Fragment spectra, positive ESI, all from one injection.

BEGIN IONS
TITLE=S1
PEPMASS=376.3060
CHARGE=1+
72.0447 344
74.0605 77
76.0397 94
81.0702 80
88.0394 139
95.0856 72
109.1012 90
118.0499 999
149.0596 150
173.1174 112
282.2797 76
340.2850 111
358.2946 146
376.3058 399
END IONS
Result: The ion is C20H42NO5+. Likely class: Carboxylic acids and derivatives. Retention time: 349 s.
Annotated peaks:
  72.0447: C3H6NO+
  74.0605: C3H8NO+
  76.0397: C2H6NO2+
  81.0702: C6H9+
  88.0394: C3H6NO2+
  95.0856: C7H11+
  109.1012: C8H13+
  118.0499: C4H8NO3+
  149.0596: C9H9O2+
  282.2797: C18H36NO+ loss of C2H6O4
  340.2850: C20H38NO3+ loss of 2 H2O
  358.2946: C20H40NO4+ loss of H2O
  376.3058: C20H42NO5+ (precursor)

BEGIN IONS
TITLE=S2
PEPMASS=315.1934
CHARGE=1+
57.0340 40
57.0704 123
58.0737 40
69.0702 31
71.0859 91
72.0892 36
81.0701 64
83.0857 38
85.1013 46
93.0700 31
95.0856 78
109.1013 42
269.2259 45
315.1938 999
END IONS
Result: The ion is C18H28NaO3+. This ion alone may not settle the call. Retention time: 372 s.
Annotated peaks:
  57.0340: C3H5O+
  57.0704: C4H9+
  69.0702: C5H9+
  71.0859: C5H11+
  81.0701: C6H9+
  83.0857: C6H11+
  85.1013: C6H13+
  93.0700: C7H9+
  95.0856: C7H11+
  109.1013: C8H13+
  315.1938: C18H28NaO3+ (precursor)

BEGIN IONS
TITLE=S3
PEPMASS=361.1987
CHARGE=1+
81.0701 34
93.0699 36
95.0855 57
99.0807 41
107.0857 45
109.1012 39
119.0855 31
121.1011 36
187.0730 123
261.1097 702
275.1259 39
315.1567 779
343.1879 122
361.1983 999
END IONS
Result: Likely formula C19H30O5 ([M+Na]+, ion C19H30NaO5+). Retention time: 373 s.
Annotated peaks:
  81.0701: C6H9+
  93.0699: C7H9+
  95.0855: C7H11+
  99.0807: C6H11O+
  107.0857: C8H11+
  109.1012: C8H13+
  187.0730: C10H12NaO2+
  261.1097: C13H18NaO4+
  275.1259: C14H20NaO4+ loss of C5H10O
  315.1567: C17H24NaO4+ loss of C2H6O
  343.1879: C19H28NaO4+ loss of H2O
  361.1983: C19H30NaO5+ (precursor)

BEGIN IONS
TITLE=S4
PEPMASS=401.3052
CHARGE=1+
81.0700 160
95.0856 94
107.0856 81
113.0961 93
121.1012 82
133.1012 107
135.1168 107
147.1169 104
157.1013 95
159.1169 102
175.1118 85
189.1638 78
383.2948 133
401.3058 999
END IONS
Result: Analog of 9-acetyl-17-hydroxy-10,14-dimethyl-20-oxahexacyclo[11.9.0.0<2,10>.0<4,9>.0<14, 19>.0<19,21>]docosane (CC(=O)C12CCCCC1CC1C3CC4OC45CC(O)CCC5(C)C3CCC12C); mass difference +14.0157, +CH2. Likely C26H40O3, observed as [M+H]+. The link is tentative. Retention time: 384 s.
Annotated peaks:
  81.0700: C6H9+
  95.0856: C7H11+
  107.0856: C8H11+
  157.1013: C12H13+
  175.1118: C12H15O+
  189.1638: C14H21+
  383.2948: C26H39O2+ loss of H2O
  401.3058: C26H41O3+ (precursor)

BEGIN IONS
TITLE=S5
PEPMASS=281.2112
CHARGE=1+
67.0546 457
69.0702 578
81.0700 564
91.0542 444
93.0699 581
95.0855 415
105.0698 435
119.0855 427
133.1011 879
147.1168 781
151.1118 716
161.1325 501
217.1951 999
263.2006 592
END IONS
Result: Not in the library, but it fragments like FA 18:3;O offset by -14.0157 = -CH2. That gives C17H28O3 ([M+H]+). Most simply one CH2 fewer (demethylated form or lower homolog), position undetermined. The link is tentative. Retention time: 340 s.
Annotated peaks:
  67.0546: C5H7+
  69.0702: C5H9+
  81.0700: C6H9+
  91.0542: C7H7+
  93.0699: C7H9+
  95.0855: C7H11+
  105.0698: C8H9+
  119.0855: C9H11+
  151.1118: C10H15O+
  263.2006: C17H27O2+ loss of H2O

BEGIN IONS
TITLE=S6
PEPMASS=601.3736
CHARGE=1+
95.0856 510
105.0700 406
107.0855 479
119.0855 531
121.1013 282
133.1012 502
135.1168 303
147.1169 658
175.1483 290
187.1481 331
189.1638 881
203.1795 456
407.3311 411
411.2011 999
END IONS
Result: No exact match. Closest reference: a known compound, CC(=O)OCC1(C)C(OC(C)=O)CCC2(C)CC3CCC4=C(CC(=O)C5C4(C)CCC(OC(C)=O)C5(C)C)CC3(C)CC21 ([M+H]+ 599.3942), shifted by +1.9793 (+O -CH2). Formula C35H52O8, [M+H]+. Treat the relationship as a lead only. Retention time: 339 s.
Annotated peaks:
  95.0856: C7H11+
  105.0700: C8H9+
  107.0855: C8H11+
  119.0855: C9H11+
  175.1483: C13H19+
  187.1481: C14H19+
  189.1638: C14H21+
  203.1795: C15H23+
  407.3311: C29H43O+

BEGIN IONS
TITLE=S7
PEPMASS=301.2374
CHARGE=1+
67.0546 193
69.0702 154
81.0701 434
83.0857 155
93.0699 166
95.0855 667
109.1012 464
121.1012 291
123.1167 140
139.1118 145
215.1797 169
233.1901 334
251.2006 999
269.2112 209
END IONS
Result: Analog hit: a known compound | O=C(O)CCCCCCCCCCC(=O)CCCCC(=O)O | [M+H]+ | delta -13.9793 | +H2 -O. Likely C17H32O4, observed as [M+H]+. Probably a carbonyl reduced to CH2; the site is not known. The link is tentative. Retention time: 333 s.
Annotated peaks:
  67.0546: C5H7+
  69.0702: C5H9+
  81.0701: C6H9+
  83.0857: C6H11+
  93.0699: C7H9+
  95.0855: C7H11+
  109.1012: C8H13+
  123.1167: C9H15+
  215.1797: C16H23+ loss of CH10O4
  233.1901: C16H25O+ loss of CH8O3
  251.2006: C16H27O2+ loss of CH6O2

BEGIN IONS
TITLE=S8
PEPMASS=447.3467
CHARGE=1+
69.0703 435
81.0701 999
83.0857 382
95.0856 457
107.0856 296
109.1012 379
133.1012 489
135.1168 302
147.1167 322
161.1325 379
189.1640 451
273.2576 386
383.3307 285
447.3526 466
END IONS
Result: The ion is C28H47O4+. Retention time: 352 s.
Annotated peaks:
  69.0703: C5H9+
  81.0701: C6H9+
  83.0857: C6H11+
  95.0856: C7H11+
  107.0856: C8H11+
  109.1012: C8H13+
  189.1640: C14H21+
  273.2576: C20H33+
  383.3307: C27H43O+ loss of CH2O2 + H2O

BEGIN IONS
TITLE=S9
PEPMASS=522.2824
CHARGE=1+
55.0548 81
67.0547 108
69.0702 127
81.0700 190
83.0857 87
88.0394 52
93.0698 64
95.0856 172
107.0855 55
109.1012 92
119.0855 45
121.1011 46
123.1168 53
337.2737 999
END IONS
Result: The ion is C24H45NO9P+. Likely class: Glycerophospholipids. Retention time: 350 s.
Annotated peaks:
  55.0548: C4H7+
  67.0547: C5H7+
  69.0702: C5H9+
  81.0700: C6H9+
  83.0857: C6H11+
  88.0394: C3H6NO2+
  93.0698: C7H9+
  95.0856: C7H11+
  107.0855: C8H11+
  109.1012: C8H13+
  119.0855: C9H11+
  123.1168: C9H15+
  337.2737: C21H37O3+

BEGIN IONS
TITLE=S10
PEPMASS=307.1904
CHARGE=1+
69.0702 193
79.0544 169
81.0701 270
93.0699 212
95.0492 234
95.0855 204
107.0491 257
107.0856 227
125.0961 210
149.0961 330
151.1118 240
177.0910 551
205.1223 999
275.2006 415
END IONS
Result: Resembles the [M+H-H2O]+ spectrum of FA 18:3;O2 (m/z 293.2111); the precursor differs by +O -H2. That gives C18H27O4+. The scaffold is a hypothesis. Retention time: 361 s.
Annotated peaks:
  69.0702: C5H9+
  79.0544: C6H7+
  81.0701: C6H9+
  93.0699: C7H9+
  95.0492: C6H7O+
  95.0855: C7H11+
  107.0491: C7H7O+
  107.0856: C8H11+
  125.0961: C8H13O+
  149.0961: C10H13O+
  177.0910: C11H13O2+
  205.1223: C13H17O2+

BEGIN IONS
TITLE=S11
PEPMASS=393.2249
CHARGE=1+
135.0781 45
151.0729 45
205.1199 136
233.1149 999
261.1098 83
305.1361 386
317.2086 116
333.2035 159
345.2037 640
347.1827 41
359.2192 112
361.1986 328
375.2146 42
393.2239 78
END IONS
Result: Likely formula C20H34O6 ([M+Na]+, ion C20H34NaO6+). Retention time: 387 s.
Annotated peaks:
  135.0781: C7H12NaO+
  151.0729: C7H12NaO2+
  205.1199: C11H18NaO2+
  233.1149: C12H18NaO3+
  261.1098: C13H18NaO4+
  305.1361: C15H22NaO5+ loss of C5H12O
  317.2086: C18H30NaO3+ loss of C2H4O3
  333.2035: C18H30NaO4+ loss of C2H4O2
  345.2037: C19H30NaO4+ loss of CH4O2
  347.1827: C18H28NaO5+ loss of C2H6O
  361.1986: C19H30NaO5+ loss of CH4O
  375.2146: C20H32NaO5+ loss of H2O
  393.2239: C20H34NaO6+ (precursor)

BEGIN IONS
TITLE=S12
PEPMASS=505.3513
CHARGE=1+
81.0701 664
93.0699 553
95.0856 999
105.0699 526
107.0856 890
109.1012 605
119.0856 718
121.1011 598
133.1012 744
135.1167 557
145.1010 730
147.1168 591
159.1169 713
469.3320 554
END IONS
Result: Likely formula C30H48O6 ([M+H]+, ion C30H49O6+). Likely class: Prenol lipids. Retention time: 342 s.
Annotated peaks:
  81.0701: C6H9+
  93.0699: C7H9+
  95.0856: C7H11+
  105.0699: C8H9+
  107.0856: C8H11+
  109.1012: C8H13+
  119.0856: C9H11+
  469.3320: C30H45O4+ loss of 2 H2O
Chance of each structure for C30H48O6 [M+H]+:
  Myrianthic acid, CC1CCC2(C(=O)O)CCC3(C)C(=CCC4C5(C)CC(O)C(O)C(C)(CO)C5CCC43C)C2C1(C)O: 6%
  CC1(C)CCC23C(=O)OC4(CCC5C6(C)CC(O)C(O)C(C)(CO)C6CCC5(C)C4(C)CC2O)C3C1: 5%
  something else: 89%

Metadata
Source given for the study: environmental samples
Acquired on: Q Exactive
Study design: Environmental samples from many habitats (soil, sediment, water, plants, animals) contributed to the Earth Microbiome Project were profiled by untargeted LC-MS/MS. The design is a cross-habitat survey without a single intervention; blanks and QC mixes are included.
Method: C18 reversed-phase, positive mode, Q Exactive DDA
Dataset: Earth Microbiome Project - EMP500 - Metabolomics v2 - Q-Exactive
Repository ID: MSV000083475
